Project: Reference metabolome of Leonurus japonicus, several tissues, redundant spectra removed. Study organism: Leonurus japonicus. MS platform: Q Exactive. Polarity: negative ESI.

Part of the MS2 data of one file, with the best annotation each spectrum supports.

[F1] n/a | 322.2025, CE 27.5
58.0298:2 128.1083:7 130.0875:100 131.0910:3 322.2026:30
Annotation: Composition C18H28NO4-; not identified further. Class: Carboxylic acids and derivatives. Confidence 1.00.
Annotated peaks: 128.1083 C7H14NO- | 130.0875 C6H12NO2- | 322.2026 precursor

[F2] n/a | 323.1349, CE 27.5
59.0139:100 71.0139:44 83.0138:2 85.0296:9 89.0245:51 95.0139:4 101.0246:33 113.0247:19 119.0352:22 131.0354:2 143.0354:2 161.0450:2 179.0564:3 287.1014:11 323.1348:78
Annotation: Composition C13H23O9-; not identified further. Confidence 1.00.
Annotated peaks: 59.0139 C2H3O2- | 71.0139 C3H3O2- | 85.0296 C4H5O2- | 89.0245 C3H5O3- | 101.0246 C4H5O3- | 113.0247 C5H5O3- | 119.0352 C4H7O4- | 323.1348 precursor

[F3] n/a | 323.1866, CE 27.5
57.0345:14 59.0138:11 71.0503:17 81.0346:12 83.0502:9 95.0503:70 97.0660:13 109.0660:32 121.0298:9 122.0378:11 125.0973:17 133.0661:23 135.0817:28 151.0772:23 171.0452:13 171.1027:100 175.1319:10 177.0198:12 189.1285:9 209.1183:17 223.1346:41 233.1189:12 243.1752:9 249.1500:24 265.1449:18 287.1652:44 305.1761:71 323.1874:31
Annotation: Composition C18H27O5-; not identified further. Confidence 1.00.
Annotated peaks: 57.0345 C3H5O- | 59.0138 C2H3O2- | 71.0503 C4H7O- | 81.0346 C5H5O- | 83.0502 C5H7O- | 95.0503 C6H7O- | 97.0660 C6H9O- | 109.0660 C7H9O- | 121.0298 C7H5O2- | 122.0378 C7H6O2-• | 125.0973 C8H13O- | 133.0661 C9H9O- | 135.0817 C9H11O- | 151.0772 C9H11O2- | 171.0452 C11H7O2- | 171.1027 C9H15O3- | 177.0198 C9H5O4- | 189.1285 C13H17O- | 209.1183 C12H17O3- | 223.1346 C13H19O3- | 233.1189 C14H17O3- | 243.1752 C17H23O- | 249.1500 C15H21O3- | 265.1449 C15H21O4- | 287.1652 C18H23O3- | 305.1761 C18H25O4- | 323.1874 precursor

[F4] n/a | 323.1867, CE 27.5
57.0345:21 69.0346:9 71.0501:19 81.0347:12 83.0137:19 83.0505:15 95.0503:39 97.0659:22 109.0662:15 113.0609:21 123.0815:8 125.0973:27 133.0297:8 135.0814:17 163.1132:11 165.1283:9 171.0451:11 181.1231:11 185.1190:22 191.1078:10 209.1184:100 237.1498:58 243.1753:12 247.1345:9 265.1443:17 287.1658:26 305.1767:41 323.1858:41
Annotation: Composition C18H27O5-; not identified further. Confidence 1.00.
Annotated peaks: 57.0345 C3H5O- | 69.0346 C4H5O- | 71.0501 C4H7O- | 81.0347 C5H5O- | 83.0137 C4H3O2- | 83.0505 C5H7O- | 95.0503 C6H7O- | 97.0659 C6H9O- | 109.0662 C7H9O- | 113.0609 C6H9O2- | 123.0815 C8H11O- | 125.0973 C8H13O- | 133.0297 C8H5O2- | 135.0814 C9H11O- | 163.1132 C11H15O- | 165.1283 C11H17O- | 171.0451 C11H7O2- | 181.1231 C11H17O2- | 185.1190 C10H17O3- | 191.1078 C12H15O2- | 209.1184 C12H17O3- | 237.1498 C14H21O3- | 243.1753 C17H23O- | 247.1345 C15H19O3- | 265.1443 C15H21O4- | 287.1658 C18H23O3- | 305.1767 C18H25O4- | 323.1858 precursor

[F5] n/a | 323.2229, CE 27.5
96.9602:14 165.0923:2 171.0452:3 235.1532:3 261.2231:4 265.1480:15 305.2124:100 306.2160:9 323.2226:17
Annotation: C19H31O4-; most likely C19H32O4 as [M-H]-. No structure assigned. Confidence 0.94.
Annotated peaks: 261.2231 C18H29O- | 305.2124 C19H29O3- | 323.2226 precursor

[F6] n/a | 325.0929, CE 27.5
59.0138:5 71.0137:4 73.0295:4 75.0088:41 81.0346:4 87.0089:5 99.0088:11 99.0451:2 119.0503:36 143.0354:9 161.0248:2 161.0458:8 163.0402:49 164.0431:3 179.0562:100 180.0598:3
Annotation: C15H17O8-; most likely C15H18O8 as [M-H]-. No structure assigned. Confidence 1.00.
Annotated peaks: 59.0138 C2H3O2- | 75.0088 C2H3O3- | 87.0089 C3H3O3- | 99.0088 C4H3O3- | 119.0503 C8H7O- | 143.0354 C6H7O4- | 161.0458 C6H9O5- | 163.0402 C9H7O3- | 179.0562 C6H11O6-

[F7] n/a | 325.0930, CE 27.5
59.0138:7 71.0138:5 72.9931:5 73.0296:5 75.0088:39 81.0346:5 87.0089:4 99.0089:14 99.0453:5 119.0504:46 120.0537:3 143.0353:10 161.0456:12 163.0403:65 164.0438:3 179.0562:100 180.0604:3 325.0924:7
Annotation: C15H17O8-; most likely C15H18O8 as [M-H]-. No structure assigned. Confidence 1.00.
Annotated peaks: 59.0138 C2H3O2- | 71.0138 C3H3O2- | 72.9931 C2HO3- | 73.0296 C3H5O2- | 75.0088 C2H3O3- | 81.0346 C5H5O- | 99.0089 C4H3O3- | 99.0453 C5H7O2- | 119.0504 C8H7O- | 143.0353 C6H7O4- | 161.0456 C6H9O5- | 163.0403 C9H7O3- | 179.0562 C6H11O6- | 325.0924 precursor

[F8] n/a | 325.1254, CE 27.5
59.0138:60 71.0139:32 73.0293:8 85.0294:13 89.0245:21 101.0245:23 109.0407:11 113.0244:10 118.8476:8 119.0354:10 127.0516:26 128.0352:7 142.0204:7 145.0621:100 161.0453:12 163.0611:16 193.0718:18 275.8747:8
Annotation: The ion is best explained as C11H21N2O9-.
Annotated peaks: 59.0138 C2H3O2- | 71.0139 C3H3O2- | 73.0293 C3H5O2- | 85.0294 C4H5O2- | 89.0245 C3H5O3- | 101.0245 C4H5O3- | 109.0407 C5H5N2O- | 113.0244 C5H5O3- | 119.0354 C4H7O4- | 127.0516 C5H7N2O2- | 128.0352 C5H6NO3- | 145.0621 C5H9N2O3- | 161.0453 C6H9O5- | 163.0611 C6H11O5- | 193.0718 C7H13O6-

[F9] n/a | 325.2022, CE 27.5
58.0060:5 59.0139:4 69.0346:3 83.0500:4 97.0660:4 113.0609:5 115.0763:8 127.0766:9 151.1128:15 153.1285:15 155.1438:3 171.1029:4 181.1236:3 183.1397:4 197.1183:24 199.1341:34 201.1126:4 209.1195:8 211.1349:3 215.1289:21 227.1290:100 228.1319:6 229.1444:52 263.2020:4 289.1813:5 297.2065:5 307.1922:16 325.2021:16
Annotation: C18H29O5-; most likely C18H30O5 as [M-H]-. No structure assigned. Class: Fatty Acyls. Confidence 0.99.
Annotated peaks: 97.0660 C6H9O- | 113.0609 C6H9O2- | 115.0763 C6H11O2- | 127.0766 C7H11O2- | 151.1128 C10H15O- | 153.1285 C10H17O- | 171.1029 C9H15O3- | 197.1183 C11H17O3- | 199.1341 C11H19O3- | 209.1195 C12H17O3- | 215.1289 C11H19O4- | 227.1290 C12H19O4- | 229.1444 C12H21O4- | 263.2020 C17H27O2- | 289.1813 C18H25O3- | 307.1922 C18H27O4- | 325.2021 precursor

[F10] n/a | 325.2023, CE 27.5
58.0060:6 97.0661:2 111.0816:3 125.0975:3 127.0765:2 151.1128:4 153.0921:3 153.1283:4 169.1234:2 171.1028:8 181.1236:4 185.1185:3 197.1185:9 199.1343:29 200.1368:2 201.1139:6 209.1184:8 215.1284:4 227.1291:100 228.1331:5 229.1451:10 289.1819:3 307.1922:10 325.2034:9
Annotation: C18H29O5- fits the precursor and fragments; [M-H]- of C18H30O5. Structure not assigned.
Annotated peaks: 153.1283 C10H17O- | 171.1028 C9H15O3- | 197.1185 C11H17O3- | 199.1343 C11H19O3- | 201.1139 C10H17O4- | 209.1184 C12H17O3- | 215.1284 C11H19O4- | 227.1291 C12H19O4- | 229.1451 C12H21O4- | 307.1922 C18H27O4- | 325.2034 precursor

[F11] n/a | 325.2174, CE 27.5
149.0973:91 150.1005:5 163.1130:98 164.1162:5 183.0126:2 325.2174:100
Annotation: C22H29O2-; most likely C22H30O2 as [M-H]-. No structure assigned. Confidence 1.00.
Chance of each structure for C22H30O2 [M-H]-: 0.19 Cc1cc(Cc2cc(C)cc(C(C)(C)C)c2O)c(O)c(C(C)C)c1 | 0.05 Cc1cc(Cc2cccc(C(C)(C)C)c2O)c(O)c(C(C)(C)C)c1 | 0.04 Cc1cc(Cc2cc(C(C)(C)C)ccc2O)c(O)c(C(C)(C)C)c1 | 0.03 Cc1cc(O)c(C(C)C)cc1Cc1cc(C(C)(C)C)c(O)cc1C | 0.03 Cc1cc(C(C)(C)C)cc(Cc2cc(C(C)(C)C)ccc2O)c1O (in silico) | 0.66 none of these
Annotated peaks: 149.0973 C10H13O- | 163.1130 C11H15O- | 325.2174 precursor

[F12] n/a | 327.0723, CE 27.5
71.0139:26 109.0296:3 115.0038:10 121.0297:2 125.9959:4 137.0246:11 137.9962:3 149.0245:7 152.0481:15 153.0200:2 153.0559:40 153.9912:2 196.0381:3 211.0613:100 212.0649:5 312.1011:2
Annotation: C14H15O9-; most likely C14H16O9 as [M-H]-. No structure assigned. Class: Benzene and substituted derivatives. Confidence 1.00.
Chance of each structure for C14H16O9 [M-H]-: 0.24 COc1cc(C(=O)OC(CC(=O)O)C(=O)O)cc(OC)c1OC (in silico) | 0.76 none of these
Annotated peaks: 71.0139 C3H3O2- | 115.0038 C4H3O4- | 137.0246 C7H5O3- | 149.0245 C8H5O3- | 152.0481 C8H8O3-• | 153.0559 C8H9O3- | 211.0613 C10H11O5-
